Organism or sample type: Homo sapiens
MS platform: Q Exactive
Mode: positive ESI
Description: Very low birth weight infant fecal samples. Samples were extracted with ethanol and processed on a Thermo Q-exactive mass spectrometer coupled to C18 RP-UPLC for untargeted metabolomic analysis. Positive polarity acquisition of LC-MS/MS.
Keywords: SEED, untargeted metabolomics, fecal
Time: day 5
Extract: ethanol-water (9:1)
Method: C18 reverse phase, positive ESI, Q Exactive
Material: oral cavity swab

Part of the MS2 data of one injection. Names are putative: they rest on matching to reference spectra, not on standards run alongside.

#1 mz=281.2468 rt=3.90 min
[(55.055,34) C4H7+, (57.070,64) C4H9+, (67.055,42) C5H7+, (69.070,70) C5H9+, (71.086,69) C5H11+, (81.070,100) C6H9+, (83.086,65) C6H11+, (93.070,32) C7H9+, (95.085,94) C7H11+, (97.101,47) C7H13+, (107.085,33) C8H11+, (109.101,54) C8H13+, (119.086,27) C9H11+, (121.101,35), (123.117,31) C9H15+, (133.101,30) C10H13+, (147.117,28) C11H15+, (150.019,53)]
Call: Ion formula C18H33O2+; adduct and structure open. (p = 1.00)

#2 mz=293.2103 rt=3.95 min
[(67.055,16) C5H7+, (69.070,19) C5H9+, (71.086,16) C5H11+, (79.054,15) C6H7+, (81.070,22) C6H9+, (93.070,17) C7H9+, (95.049,20) C6H7O+, (95.086,23) C7H11+, (107.085,16) C8H11+, (109.101,13) C8H13+, (111.044,29) C6H7O2+, (119.085,12) C9H11+, (123.080,12), (151.112,26) C10H15O+, (165.127,17) C11H17O+, (247.206,19) C17H27O+ (CH2O2 lost), (275.200,23) C18H27O2+ (H2O lost), (293.210,100) C18H29O3+ (precursor)]
Call: Ion formula C18H29O3+; adduct and structure open. (p = 1.00)

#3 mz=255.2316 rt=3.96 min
[(55.055,39) C4H7+, (57.070,96) C4H9+, (69.070,96) C5H9+, (71.086,78) C5H11+, (81.070,73) C6H9+, (83.086,100) C6H11+, (85.101,43) C6H13+, (93.070,44) C7H9+, (95.085,65) C7H11+, (97.065,38) C6H9O+, (97.101,79) C7H13+, (107.085,51) C8H11+, (109.101,39) C8H13+, (121.101,61), (135.117,70) C10H15+, (149.133,58), (163.148,42), (219.211,69) C16H27+ (2 H2O lost)]
Call: Ion formula C16H31O2+; adduct and structure open. (p = 1.00)

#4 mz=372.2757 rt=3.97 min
[(67.055,11) C5H7+, (69.070,13) C5H9+, (71.049,12) C4H7O+, (81.070,23) C6H9+, (83.086,14) C6H11+, (91.054,16) C7H7+, (93.070,100) C7H9+, (95.049,11) C6H7O+, (95.085,23) C7H11+, (97.101,12) C7H13+, (99.044,22), (107.086,18) C8H11+, (109.101,17) C8H13+, (111.080,30) C7H11O+, (121.101,13), (125.096,17), (133.101,13) C10H13+, (163.075,13)]
Call: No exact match. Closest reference: 14-hydroxy-14-(hydroxymethyl)-5,9-dimethyltetracyclo[11.2.1.0,.0,]hexadecane-5-carboxylic acid, CC1(C(=O)O)CCCC2(C)C3CCC4CC3(CCC12)CC4(O)CO ([M+NH4]+ 354.2639), shifted by +18.0106 (+H2O). That gives C20H38NO5+. Treat the relationship as a lead only.

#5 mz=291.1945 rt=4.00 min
[(67.055,5) C5H7+, (71.086,10) C5H11+, (81.070,6) C6H9+, (93.070,4), (99.080,7) C6H11O+, (107.086,5) C8H11+, (109.101,5) C8H13+, (123.044,3), (125.096,3), (165.091,18) C10H13O2+, (175.112,4) C12H15O+, (179.107,4) C11H15O2+, (193.122,100) C12H17O2+ (C6H10O lost), (194.126,14), (245.190,3), (291.194,18) C18H27O3+ (precursor)]
Call: Ion formula C18H27O3+; adduct and structure open. (p = 0.99)

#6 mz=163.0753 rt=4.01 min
[(105.034,100) C7H5O+ (C3H6O lost), (106.037,8), (119.049,32) C8H7O+ (C2H4O lost), (163.075,80) C10H11O2+ (precursor)]
Call: Ion formula C10H11O2+; adduct and structure open. (p = 1.00)

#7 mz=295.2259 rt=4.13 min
[(57.070,70) C4H9+, (67.055,61) C5H7+, (69.070,66) C5H9+, (71.086,70) C5H11+, (81.070,98) C6H9+, (83.086,59) C6H11+, (93.070,72) C7H9+, (95.086,85) C7H11+, (107.085,55) C8H11+, (109.101,52) C8H13+, (119.085,52) C9H11+, (121.101,53), (125.096,38), (133.101,44) C10H13+, (135.117,50) C10H15+, (153.091,42) C9H13O2+, (277.215,100) C18H29O2+ (H2O lost), (295.226,62) C18H31O3+ (precursor)]
Call: Ion formula C18H31O3+; adduct and structure open. (p = 1.00)

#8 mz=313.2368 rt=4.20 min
[(57.070,60) C4H9+, (67.055,77) C5H7+, (69.070,64) C5H9+, (71.086,35) C5H11+, (81.070,88) C6H9+, (83.086,47) C6H11+, (93.070,62) C7H9+, (95.085,81) C7H11+, (97.101,70) C7H13+, (107.085,60) C8H11+, (109.101,100) C8H13+, (121.101,63), (125.096,69), (135.117,42) C10H15+, (137.096,35) C9H13O+, (277.216,92) C18H29O2+ (2 H2O lost), (279.231,35), (295.226,75) C18H31O3+ (H2O lost)]
Call: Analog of FA 18:2;O; mass difference +15.9949, +O. Likely C18H32O4, observed as [M+H]+. Most simply an extra oxygen (hydroxylated or oxidized form), position undetermined. The scaffold is a hypothesis.

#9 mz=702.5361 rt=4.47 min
[(57.070,44) C4H9+, (69.070,6) C5H9+, (71.086,43) C5H11+, (73.065,7) C4H9O+, (83.086,3), (85.101,27) C6H13+, (87.044,10) C4H7O2+, (89.060,100) C4H9O2+, (90.063,3), (99.117,4) C7H15+, (111.117,4), (113.132,3), (117.091,8) C6H13O2+, (131.070,4), (133.086,59) C6H13O3+, (134.089,3), (177.112,17) C8H17O4+, (221.138,4)]
Call: Ion C35H76NO12+, likely [M+NH4]+ of C35H72O12; structure open. Likely class: Organooxygen compounds. (p = 0.96).
Chance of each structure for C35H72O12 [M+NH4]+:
0.30 CCCCCCCCCCCCCOCCOCCOCCOCCOCCOCCOCCOCCOCCOCCOCCO
0.08 CC(C)CCCCCCCCCCOCCOCCOCCOCCOCCOCCOCCOCCOCCOCCOCCO
0.62 something else

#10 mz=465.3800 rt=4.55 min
[(57.070,53) C4H9+, (69.070,7) C5H9+, (71.086,50) C5H11+, (73.065,3), (83.086,3), (85.101,34) C6H13+, (89.060,100), (90.063,4), (97.101,3), (99.117,4), (111.117,3), (133.086,50), (177.112,11), (283.175,7) C12H27O7+, (447.348,5)]
Call: Ion C25H53O7+, likely [M+H]+ of C25H52O7; structure open. (p = 0.97).
Chance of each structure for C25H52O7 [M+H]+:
0.30 CCCCCCCCCCCCCOCCOCCOCCOCCOCCOCCO
0.12 CC(C)CCCCCCCCCCOCCOCCOCCOCCOCCOCCO
0.58 something else

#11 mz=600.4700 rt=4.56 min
[(57.070,25) C4H9+, (71.086,25) C5H11+, (73.065,8) C4H9O+, (85.101,18) C6H13+, (87.044,6) C4H7O2+, (89.060,100) C4H9O2+, (90.063,4), (97.101,4) C7H13+, (99.117,3) C7H15+, (117.091,7) C6H13O2+, (133.086,47) C6H13O3+, (177.112,13) C8H17O4+, (257.247,4) C16H33O2+, (447.347,3)]
Call: Level 2: Polidocanol | C30H62O10 | [M+NH4]+ | C(CCCCC)CCCCCCOCCOCCOCCOCCOCCOCCOCCOCCOCCO Branching and double-bond position are not determined by this spectrum.

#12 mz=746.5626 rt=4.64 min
[(57.070,33) C4H9+, (69.070,4), (71.086,32) C5H11+, (73.065,8) C4H9O+, (85.101,21) C6H13+, (87.044,12) C4H7O2+, (89.060,100) C4H9O2+, (99.117,4), (113.132,3), (117.091,9) C6H13O2+, (131.070,4), (133.086,54) C6H13O3+, (177.112,17) C8H17O4+, (183.211,4), (445.233,5)]
Call: Ion C37H80NO13+, likely [M+NH4]+ of C37H76O13; structure open. (p = 0.98).
Chance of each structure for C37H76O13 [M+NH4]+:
0.30 CCCCCCCCCCCCCOCCOCCOCCOCCOCCOCCOCCOCCOCCOCCOCCOCCO
0.06 CC(C)CCCCCCCCCCOCCOCCOCCOCCOCCOCCOCCOCCOCCOCCOCCOCCO
0.64 something else

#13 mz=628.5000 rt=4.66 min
[(57.070,41) C4H9+, (69.070,5) C5H9+, (71.086,49) C5H11+, (73.065,5) C4H9O+, (83.086,5) C6H11+, (85.101,33) C6H13+, (87.044,9) C4H7O2+, (89.060,100) C4H9O2+, (90.063,4), (99.117,4) C7H15+, (103.039,12), (117.091,7) C6H13O2+, (133.086,61) C6H13O3+, (177.112,18) C8H17O4+, (221.138,3) C10H21O5+, (415.253,3) C18H39O10+, (447.348,4)]
Call: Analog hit: Polidocanol | CCCCCCCCCCCCOCCOCCOCCOCCOCCOCCOCCOCCOCCO | [M+NH4]+ | delta +28.0313 | +C2H4. Likely C32H66O10, observed as [M+NH4]+. Likely change: C2H4 more (chain two carbons longer, or two methyls). The scaffold is a hypothesis.

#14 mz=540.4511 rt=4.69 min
[(57.070,48) C4H9+, (59.050,4) C3H7O+, (69.070,5) C5H9+, (71.086,55) C5H11+, (73.065,4) C4H9O+, (83.086,5) C6H11+, (85.101,38) C6H13+, (87.044,8) C4H7O2+, (89.060,100), (99.117,5) C7H15+, (103.039,19) C4H7O3+, (117.091,4) C6H13O2+, (133.086,65), (134.089,4), (177.112,17), (327.201,11) C14H31O8+, (447.346,4), (523.421,7) C28H59O8+ (NH3 lost)]
Call: Ion C28H62NO8+, likely [M+NH4]+ of C28H58O8; structure open. (p = 0.99).
Chance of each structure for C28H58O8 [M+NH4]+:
0.48 CCCCCCCCCCCCCCOCCOCCOCCOCCOCCOCCOCCO
0.52 something else

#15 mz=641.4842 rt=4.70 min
[(57.070,33) C4H9+, (69.070,3), (71.086,32) C5H11+, (73.065,8) C4H9O+, (85.101,22) C6H13+, (87.044,9) C4H7O2+, (89.060,100) C4H9O2+, (90.063,4), (99.117,3), (117.091,7) C6H13O2+, (133.086,50) C6H13O3+, (177.112,11) C8H17O4+, (447.347,4)]
Call: Ion C33H69O11+, likely [M+H]+ of C33H68O11; structure open. (p = 0.99).
Chance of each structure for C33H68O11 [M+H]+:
0.30 C13-Alcohol-10-ethoxylate, CCCCCCCCCCCCCOCCOCCOCCOCCOCCOCCOCCOCCOCCOCCO
0.07 CC(C)CCCCCCCCCCOCCOCCOCCOCCOCCOCCOCCOCCOCCOCCO
0.63 something else

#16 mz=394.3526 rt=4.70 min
[(57.070,40) C4H9+, (71.086,39) C5H11+, (85.101,25) C6H13+, (89.060,100), (90.063,4), (99.117,4), (107.070,7) C4H11O3+, (133.086,47), (151.096,7) C6H15O4+, (177.112,10), (195.123,54) C8H19O5+, (196.126,4), (377.326,25) C21H45O5+ (NH3 lost), (378.330,6)]
Call: Ion C21H48NO5+, likely [M+NH4]+ of C21H44O5; structure open. (p = 0.99).
Chance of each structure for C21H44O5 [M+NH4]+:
0.30 2-[2-[2-(2-tridecoxyethoxy)ethoxy]ethoxy]ethanol, CCCCCCCCCCCCCOCCOCCOCCOCCO
0.05 2-[2-[2-[2-(11-methyldodecoxy)ethoxy]ethoxy]ethoxy]ethanol, CC(C)CCCCCCCCCCOCCOCCOCCOCCO
0.65 something else

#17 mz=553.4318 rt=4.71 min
[(57.070,30) C4H9+, (71.086,31) C5H11+, (73.065,6) C4H9O+, (85.101,21) C6H13+, (87.044,6) C4H7O2+, (89.060,100) C4H9O2+, (90.063,4), (117.091,4) C6H13O2+, (133.086,46) C6H13O3+, (177.112,11) C8H17O4+, (447.347,4)]
Call: Ion C29H61O9+, likely [M+H]+ of C29H60O9; structure open. Likely class: Organooxygen compounds. (p = 0.99).
Chance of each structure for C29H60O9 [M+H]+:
0.27 CCCCCCCCCCCCCOCCOCCOCCOCCOCCOCCOCCOCCO
0.03 CCCCCCC(C)CCCCCOCCOCCOCCOCCOCCOCCOCCOCCO (in silico)
0.70 something else

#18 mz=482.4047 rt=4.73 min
[(57.070,26) C4H9+, (71.086,25) C5H11+, (73.065,4), (85.101,17) C6H13+, (89.060,100), (90.063,4), (133.086,51), (177.112,14), (283.175,18) C12H27O7+, (465.378,7) C25H53O7+ (NH3 lost)]
Call: Ion C25H56NO7+, likely [M+NH4]+ of C25H52O7; structure open. (p = 1.00).
Chance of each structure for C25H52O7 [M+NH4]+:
0.30 CCCCCCCCCCCCCOCCOCCOCCOCCOCCOCCO
0.11 CC(C)CCCCCCCCCCOCCOCCOCCOCCOCCOCCO
0.59 something else

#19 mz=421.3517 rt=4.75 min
[(57.070,29) C4H9+, (71.086,30) C5H11+, (85.101,18) C6H13+, (89.060,100), (90.063,4), (133.086,48), (151.097,4) C6H15O4+, (177.112,7), (195.123,4), (239.149,14) C10H23O6+]
Call: Ion C23H49O6+, likely [M+H]+ of C23H48O6; structure open. Likely class: Organooxygen compounds. (p = 0.98).
Chance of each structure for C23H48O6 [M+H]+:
0.48 2-[2-[2-[2-(2-tridecoxyethoxy)ethoxy]ethoxy]ethoxy]ethanol, CCCCCCCCCCCCCOCCOCCOCCOCCOCCO
0.52 something else

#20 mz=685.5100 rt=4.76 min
[(57.070,29) C4H9+, (69.070,4) C5H9+, (71.086,35) C5H11+, (73.029,9) C3H5O2+, (73.065,9) C4H9O+, (83.086,4) C6H11+, (85.101,23) C6H13+, (87.044,13) C4H7O2+, (89.060,100) C4H9O2+, (97.101,4) C7H13+, (99.117,3), (103.039,10) C4H7O3+, (117.091,7) C6H13O2+, (131.070,3), (133.086,55) C6H13O3+, (177.112,13) C8H17O4+, (255.232,12) C16H31O2+, (447.346,7)]
Call: Ion C35H73O12+, likely [M+H]+ of C35H72O12; structure open. (p = 0.98).
Chance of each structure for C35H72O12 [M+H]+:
0.30 CCCCCCCCCCCCCOCCOCCOCCOCCOCCOCCOCCOCCOCCOCCOCCO
0.09 CC(C)CCCCCCCCCCOCCOCCOCCOCCOCCOCCOCCOCCOCCOCCOCCO
0.03 CCCCCCC(C)CCCCCOCCOCCOCCOCCOCCOCCOCCOCCOCCOCCOCCO (in silico)
0.58 something else

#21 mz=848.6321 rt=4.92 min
[(57.070,24) C4H9+, (69.070,3), (71.086,25) C5H11+, (73.065,11) C4H9O+, (83.086,4), (85.101,17) C6H13+, (87.044,16) C4H7O2+, (89.060,100) C4H9O2+, (90.063,3), (97.101,5) C7H13+, (117.091,10) C6H13O2+, (131.070,4) C6H11O3+, (133.086,46) C6H13O3+, (177.112,13) C8H17O4+, (447.348,5) C28H47O4+]
Call: Ion C42H90NO15+, likely [M+NH4]+ of C42H86O15; structure open. (p = 0.96).
Chance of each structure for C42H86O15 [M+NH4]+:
0.30 CCCCCCCCCCCCCCOCCOCCOCCOCCOCCOCCOCCOCCOCCOCCOCCOCCOCCOCCO
0.70 something else

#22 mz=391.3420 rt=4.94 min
[(57.070,37) C4H9+, (69.070,3), (71.086,41) C5H11+, (85.101,24) C6H13+, (87.044,8) C4H7O2+, (89.060,100), (90.063,4), (107.070,8) C4H11O3+, (133.086,38), (149.023,15), (151.097,8) C6H15O4+, (177.112,7), (195.123,33) C8H19O5+, (391.342,4) C22H47O5+ (precursor)]
Call: Ion formula C22H47O5+; adduct and structure open. (p = 1.00)

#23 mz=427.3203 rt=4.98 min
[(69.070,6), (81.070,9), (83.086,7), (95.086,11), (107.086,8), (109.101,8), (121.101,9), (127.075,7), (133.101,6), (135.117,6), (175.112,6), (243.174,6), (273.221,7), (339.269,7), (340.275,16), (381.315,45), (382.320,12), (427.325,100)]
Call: No annotation.

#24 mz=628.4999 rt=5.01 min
[(57.070,29) C4H9+, (59.050,10), (69.070,5) C5H9+, (71.086,30) C5H11+, (73.065,9) C4H9O+, (83.086,4) C6H11+, (85.101,21) C6H13+, (87.044,7) C4H7O2+, (89.060,100) C4H9O2+, (97.101,6) C7H13+, (103.075,7), (111.117,3) C8H15+, (117.091,8) C6H13O2+, (133.086,54) C6H13O3+, (134.089,3), (177.112,17) C8H17O4+, (285.278,4) C18H37O2+, (447.348,3)]
Call: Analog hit: Polidocanol | CCCCCCCCCCCCOCCOCCOCCOCCOCCOCCOCCOCCOCCO | [M+NH4]+ | delta +28.0313 | +C2H4. So [M+NH4]+ of C32H66O10. Reads as C2H4 more (chain two carbons longer, or two methyls). Treat the relationship as a lead only.

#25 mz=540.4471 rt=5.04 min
[(57.070,23) C4H9+, (59.050,9) C3H7O+, (69.070,5) C5H9+, (71.086,25) C5H11+, (73.065,6) C4H9O+, (83.086,4) C6H11+, (85.101,20) C6H13+, (87.044,5) C4H7O2+, (89.060,100), (90.063,3), (97.101,4) C7H13+, (103.075,5) C5H11O2+, (117.091,5) C6H13O2+, (133.086,48), (177.112,14), (285.279,3), (327.201,6) C14H31O8+, (523.418,4)]
Call: Ion C28H62NO8+, likely [M+NH4]+ of C28H58O8; structure open. (p = 0.98).
Chance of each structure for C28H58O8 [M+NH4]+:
0.48 CCCCCCCCCCCCCCOCCOCCOCCOCCOCCOCCOCCO
0.52 something else

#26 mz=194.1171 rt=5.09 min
[(58.066,18) C3H8N+, (59.050,3) C3H7O+, (81.070,2) C6H9+, (89.060,5), (93.070,2) C7H9+, (107.049,3) C7H7O+ (C4H9NO lost), (107.085,2) C8H11+ (C3H5NO2 lost), (133.101,2) C10H13+ (CH3NO2 lost), (135.044,56) C8H7O2+ (C3H9N lost), (135.080,2), (135.117,3) C10H15+ (CHNO2 lost), (136.048,5), (194.117,100) C11H16NO2+ (precursor)]
Call: Ion formula C11H16NO2+; adduct and structure open. (p = 1.00).
Chance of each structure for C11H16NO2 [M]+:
0.15 (4-carboxyphenyl)methyl-trimethylazanium, C[N+](C)(C)Cc1ccc(C(=O)O)cc1
0.85 something else

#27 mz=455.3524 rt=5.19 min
[(57.070,67) C4H9+, (69.070,43) C5H9+, (71.086,68) C5H11+, (81.070,67) C6H9+, (83.086,37) C6H11+, (85.101,38) C6H13+, (93.070,36) C7H9+, (95.085,100) C7H11+, (107.026,39), (107.086,44) C8H11+, (109.101,74) C8H13+, (121.101,42), (123.117,44) C9H15+, (127.075,39) C7H11O2+, (135.117,42) C10H15+, (195.029,32), (213.040,39), (437.342,84) C30H45O2+ (H2O lost)]
Call: Ion formula C30H47O3+; adduct and structure open. (p = 0.98)

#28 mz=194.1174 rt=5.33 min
[(58.066,17) C3H8N+, (59.050,3) C3H7O+, (81.070,4) C6H9+, (85.065,5) C5H9O+, (89.060,12), (93.070,3) C7H9+, (95.086,2), (101.059,3) C5H9O2+ (C6H7N lost), (107.085,3) C8H11+ (C3H5NO2 lost), (133.086,2), (133.101,3) C10H13+ (CH3NO2 lost), (135.044,52) C8H7O2+ (C3H9N lost), (135.117,3) C10H15+ (CHNO2 lost), (136.047,4), (149.133,2), (151.112,2) C10H15O+ (HNCO lost), (159.117,3), (194.117,100) C11H16NO2+ (precursor)]
Call: Ion formula C11H16NO2+; adduct and structure open. (p = 1.00).
Chance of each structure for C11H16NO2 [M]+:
0.15 (4-carboxyphenyl)methyl-trimethylazanium, C[N+](C)(C)Cc1ccc(C(=O)O)cc1
0.85 something else

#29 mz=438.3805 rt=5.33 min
[(57.070,42) C4H9+, (69.070,8) C5H9+, (71.086,44) C5H11+, (81.070,15) C6H9+, (83.086,7) C6H11+, (85.101,26) C6H13+, (89.060,100), (90.063,6), (93.070,6) C7H9+, (95.086,13) C7H11+, (97.101,8) C7H13+, (109.101,10) C8H13+, (121.101,8), (133.086,61), (177.112,8), (195.123,6) C8H19O5+, (239.149,34) C10H23O6+, (421.353,22) C23H49O6+ (NH3 lost)]
Call: Ion C23H52NO6+, likely [M+NH4]+ of C23H48O6; structure open. Likely class: Organooxygen compounds. (p = 0.96).
Chance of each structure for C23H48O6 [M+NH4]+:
0.30 2-[2-[2-[2-(2-tridecoxyethoxy)ethoxy]ethoxy]ethoxy]ethanol, CCCCCCCCCCCCCOCCOCCOCCOCCOCCO
0.70 something else
